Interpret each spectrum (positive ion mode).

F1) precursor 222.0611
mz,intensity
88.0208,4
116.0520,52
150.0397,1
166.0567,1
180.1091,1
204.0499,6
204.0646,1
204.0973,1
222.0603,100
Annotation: Likely formula C8H15NO2S2 ([M+H]+, ion C8H16NO2S2+). Elutes at 1.0 min.
Structure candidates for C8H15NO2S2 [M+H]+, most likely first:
3-(diethylcarbamothioylsulfanyl)propanoic acid, CCN(CC)C(=S)SCCC(=O)O (0.48)
not listed (0.52)
Peak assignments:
88.0208 C3H6NS+ loss of C5H10O2S
116.0520 C5H10NS+ loss of C3H6O2S
204.0499 C8H14NOS2+ loss of H2O
222.0603 precursor

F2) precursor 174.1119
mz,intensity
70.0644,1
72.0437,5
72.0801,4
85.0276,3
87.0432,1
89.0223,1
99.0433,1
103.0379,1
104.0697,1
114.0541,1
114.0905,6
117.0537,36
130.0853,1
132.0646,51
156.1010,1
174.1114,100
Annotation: Ion formula C8H16NO3+; adduct and structure open. Elutes at 1.6 min.
Peak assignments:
72.0437 C3H6NO+ loss of C5H10O2
72.0801 C4H10N+ loss of C4H6O3
85.0276 C4H5O2+ loss of C4H11NO
114.0905 C6H12NO+ loss of C2H4O2
117.0537 C5H9O3+ loss of C3H7N
132.0646 C5H10NO3+ loss of C3H6
174.1114 precursor

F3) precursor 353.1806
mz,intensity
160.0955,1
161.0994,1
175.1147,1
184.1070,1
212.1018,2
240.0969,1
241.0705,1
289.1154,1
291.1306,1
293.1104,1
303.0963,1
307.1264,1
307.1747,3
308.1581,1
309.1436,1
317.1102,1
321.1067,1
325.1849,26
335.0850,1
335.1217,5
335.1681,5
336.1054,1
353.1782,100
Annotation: Ion formula C16H25N4O5+; adduct and structure open. Elutes at 2.1 min.
Peak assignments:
160.0955 C7H14NO3+ loss of C9H11N3O2
212.1018 C9H14N3O3+ loss of C7H11NO2
307.1264 C15H19N2O5+ loss of CH6N2
307.1747 C15H23N4O3+ loss of CH2O2
325.1849 C15H25N4O4+ loss of CO
335.1681 C16H23N4O4+ loss of H2O
353.1782 precursor

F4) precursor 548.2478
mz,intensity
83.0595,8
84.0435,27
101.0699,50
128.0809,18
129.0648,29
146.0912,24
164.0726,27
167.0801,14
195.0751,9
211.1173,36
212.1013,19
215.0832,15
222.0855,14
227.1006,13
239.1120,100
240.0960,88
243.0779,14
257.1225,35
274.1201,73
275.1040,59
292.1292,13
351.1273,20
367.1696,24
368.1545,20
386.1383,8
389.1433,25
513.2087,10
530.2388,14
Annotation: Likely formula C21H37N7O8S ([M+H]+, ion C21H38N7O8S+). Class: Polypeptides. Elutes at 2.3 min.
Structure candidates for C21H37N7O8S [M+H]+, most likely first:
COC(=O)C(CCSC)NC(=O)C(CCC(N)=O)NC(=O)C(CCC(N)=O)NC(=O)C(N)CCC(N)=O (in silico) (0.21)
not listed (0.79)
Peak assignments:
83.0595 C4H7N2+
84.0435 C4H6NO+
101.0699 C4H9N2O+
128.0809 C5H10N3O+
129.0648 C5H9N2O2+
146.0912 C5H12N3O2+
164.0726 C6H14NO2S+
167.0801 C8H11N2O2+
195.0751 C9H11N2O3+
211.1173 C9H15N4O2+
212.1013 C9H14N3O3+
222.0855 C10H12N3O3+
227.1006 C10H15N2O4+
239.1120 C10H15N4O3+
240.0960 C10H14N3O4+
257.1225 C10H17N4O4+
367.1696 C15H23N6O5+ loss of C6H15NO3S
368.1545 C15H22N5O6+ loss of C6H16N2O2S
386.1383 C13H20N7O7+ loss of C8H18OS
389.1433 C18H21N4O6+ loss of C3H17N3O2S
513.2087 C21H33N6O7S+ loss of H2O + NH3

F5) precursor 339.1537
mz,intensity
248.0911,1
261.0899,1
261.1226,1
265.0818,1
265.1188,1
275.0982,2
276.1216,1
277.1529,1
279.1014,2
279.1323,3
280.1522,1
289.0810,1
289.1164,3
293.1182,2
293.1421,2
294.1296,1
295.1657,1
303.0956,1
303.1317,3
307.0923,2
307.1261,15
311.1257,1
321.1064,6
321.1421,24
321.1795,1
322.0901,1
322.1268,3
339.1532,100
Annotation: Ion formula C16H23N2O6+; adduct and structure open. Another ion of the same compound would help confirm this. Elutes at 2.7 min.
Peak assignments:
276.1216 C15H18NO4+ loss of CH5NO2
279.1323 C14H19N2O4+ loss of C2H4O2
280.1522 C15H22NO4+ loss of CHNO2
289.1164 C15H17N2O4+ loss of CH6O2
303.1317 C16H19N2O4+ loss of 2 H2O
307.1261 C15H19N2O5+ loss of CH4O
321.1421 C16H21N2O5+ loss of H2O
322.1268 C16H20NO6+ loss of NH3
339.1532 precursor

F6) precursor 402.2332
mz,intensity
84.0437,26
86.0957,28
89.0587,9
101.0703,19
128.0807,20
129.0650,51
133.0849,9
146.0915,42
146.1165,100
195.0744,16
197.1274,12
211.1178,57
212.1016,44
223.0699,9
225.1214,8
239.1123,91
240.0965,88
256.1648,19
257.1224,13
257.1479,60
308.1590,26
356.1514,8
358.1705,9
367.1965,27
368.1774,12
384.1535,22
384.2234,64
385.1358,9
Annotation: Likely formula C17H31N5O6 ([M+H]+, ion C17H32N5O6+). Class: Polypeptides. Elutes at 3.0 min.
Structure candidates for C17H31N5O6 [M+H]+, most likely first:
COC(=O)C(CC(C)C)NC(=O)C(CCC(N)=O)NC(=O)C(N)CCC(N)=O (in silico) (0.07)
CCC(C)C(NC(=O)C(CCC(N)=O)NC(=O)C(N)CCC(N)=O)C(=O)OC (in silico) (0.05)
not listed (0.88)
Peak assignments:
84.0437 C4H6NO+
86.0957 C5H12N+
89.0587 C4H9O2+
101.0703 C4H9N2O+
128.0807 C5H10N3O+
129.0650 C5H9N2O2+
133.0849 C6H13O3+
146.0915 C5H12N3O2+
146.1165 C7H16NO2+
195.0744 C9H11N2O3+
197.1274 C10H17N2O2+
211.1178 C9H15N4O2+ loss of C8H17NO4
212.1016 C9H14N3O3+ loss of C8H18N2O3
225.1214 C11H17N2O3+ loss of C6H15N3O3
239.1123 C10H15N4O3+ loss of C7H17NO3
240.0965 C10H14N3O4+ loss of C7H18N2O2
257.1224 C10H17N4O4+ loss of C7H15NO2
257.1479 C12H21N2O4+ loss of C5H11N3O2
308.1590 C15H22N3O4+ loss of C2H10N2O2

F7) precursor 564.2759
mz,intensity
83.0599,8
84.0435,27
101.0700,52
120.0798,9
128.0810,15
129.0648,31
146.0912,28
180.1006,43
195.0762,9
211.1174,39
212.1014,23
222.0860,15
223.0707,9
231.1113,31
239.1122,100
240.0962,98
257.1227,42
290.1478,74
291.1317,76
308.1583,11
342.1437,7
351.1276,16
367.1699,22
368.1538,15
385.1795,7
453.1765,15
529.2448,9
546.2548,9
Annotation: Likely formula C25H37N7O8 ([M+H]+, ion C25H38N7O8+). Class: Polypeptides. Elutes at 3.3 min.
Structure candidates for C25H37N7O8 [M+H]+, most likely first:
COC(=O)C(Cc1ccccc1)NC(=O)C(CCC(N)=O)NC(=O)C(CCC(N)=O)NC(=O)C(N)CCC(N)=O (in silico) (0.21)
not listed (0.79)
Peak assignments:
83.0599 C4H7N2+
84.0435 C4H6NO+
101.0700 C4H9N2O+
120.0798 C8H10N+
128.0810 C5H10N3O+
129.0648 C5H9N2O2+
146.0912 C5H12N3O2+
180.1006 C10H14NO2+
211.1174 C9H15N4O2+
212.1014 C9H14N3O3+
222.0860 C10H12N3O3+
223.0707 C11H7N6+
231.1113 C13H15N2O2+
239.1122 C10H15N4O3+
240.0962 C10H14N3O4+
257.1227 C10H17N4O4+
290.1478 C15H20N3O3+
291.1317 C15H19N2O4+
308.1583 C15H22N3O4+
351.1276 C15H19N4O6+
367.1699 C15H23N6O5+ loss of C10H15NO3
368.1538 C15H22N5O6+ loss of C10H16N2O2
385.1795 C15H25N6O6+ loss of C10H13NO2

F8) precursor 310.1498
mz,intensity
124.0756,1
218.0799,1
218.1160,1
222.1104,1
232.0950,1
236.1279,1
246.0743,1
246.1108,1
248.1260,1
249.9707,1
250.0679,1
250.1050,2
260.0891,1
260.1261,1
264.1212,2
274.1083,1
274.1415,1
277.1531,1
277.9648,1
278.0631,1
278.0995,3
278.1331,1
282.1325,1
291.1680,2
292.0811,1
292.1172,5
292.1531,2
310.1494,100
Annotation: Unknown. Elutes at 3.4 min.

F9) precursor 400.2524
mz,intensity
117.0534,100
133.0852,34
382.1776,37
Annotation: Likely formula C17H34O9 ([M+NH4]+, ion C17H38NO9+). Elutes at 3.7 min.
Structure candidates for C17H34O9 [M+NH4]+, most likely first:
CCOCCOCCOCCOCCOCCOCCOCC(=O)OC (0.24)
CCOC(=O)CCOCCOCCOCCOCCOCCOCCO (0.15)
not listed (0.61)
Peak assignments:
117.0534 C5H9O3+
133.0852 C6H13O3+

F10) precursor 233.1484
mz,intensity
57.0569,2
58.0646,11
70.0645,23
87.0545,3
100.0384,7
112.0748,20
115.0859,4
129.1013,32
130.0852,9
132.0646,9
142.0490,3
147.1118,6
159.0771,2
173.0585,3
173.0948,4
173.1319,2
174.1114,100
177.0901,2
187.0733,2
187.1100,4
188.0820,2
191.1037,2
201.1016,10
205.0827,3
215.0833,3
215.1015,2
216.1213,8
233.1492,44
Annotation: Ion formula C10H21N2O4+; adduct and structure open. Class: Carboxylic acids and derivatives. Elutes at 3.8 min.
Peak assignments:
58.0646 C3H8N+ loss of C7H13NO4
70.0645 C4H8N+ loss of C6H13NO4
100.0384 C4H6NO2+ loss of C6H15NO2
112.0748 C6H10NO+ loss of C4H11NO3
115.0859 C5H11N2O+ loss of C5H10O3
129.1013 C6H13N2O+ loss of C4H8O3
130.0852 C6H12NO2+ loss of C4H9NO2
132.0646 C5H10NO3+ loss of C5H11NO
147.1118 C6H15N2O2+ loss of C4H6O2
174.1114 C8H16NO3+ loss of C2H5NO
216.1213 C10H18NO4+ loss of NH3
233.1492 precursor

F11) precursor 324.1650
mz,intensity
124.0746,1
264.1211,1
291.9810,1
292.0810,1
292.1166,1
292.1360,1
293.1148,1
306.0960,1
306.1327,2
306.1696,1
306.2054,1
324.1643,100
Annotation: No confident match or formula. Elutes at 3.8 min.

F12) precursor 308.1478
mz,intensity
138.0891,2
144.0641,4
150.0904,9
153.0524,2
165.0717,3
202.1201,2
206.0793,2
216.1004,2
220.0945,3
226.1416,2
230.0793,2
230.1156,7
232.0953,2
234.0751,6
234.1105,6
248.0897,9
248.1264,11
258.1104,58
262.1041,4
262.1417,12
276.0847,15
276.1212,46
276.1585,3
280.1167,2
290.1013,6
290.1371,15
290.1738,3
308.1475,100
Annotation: Likely formula C16H21NO5 ([M+H]+, ion C16H22NO5+). Elutes at 5.0 min.
Peak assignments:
144.0641 C6H10NO3+ loss of C10H12O2
150.0904 C9H12NO+ loss of C7H10O4
202.1201 C13H16NO+ loss of C3H6O4
220.0945 C12H14NO3+ loss of C4H8O2
230.1156 C14H16NO2+ loss of C2H6O3
234.0751 C12H12NO4+ loss of C4H10O
234.1105 C13H16NO3+ loss of C3H6O2
248.0897 C13H14NO4+ loss of C3H8O
248.1264 C14H18NO3+ loss of C2H4O2
258.1104 C15H16NO3+ loss of CH6O2
262.1417 C15H20NO3+ loss of CH2O2
276.1212 C15H18NO4+ loss of CH4O
290.1371 C16H20NO4+ loss of H2O
308.1475 precursor

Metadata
Source given for the study: environmental samples
Acquired on: LTQ Orbitrap Elite
Material: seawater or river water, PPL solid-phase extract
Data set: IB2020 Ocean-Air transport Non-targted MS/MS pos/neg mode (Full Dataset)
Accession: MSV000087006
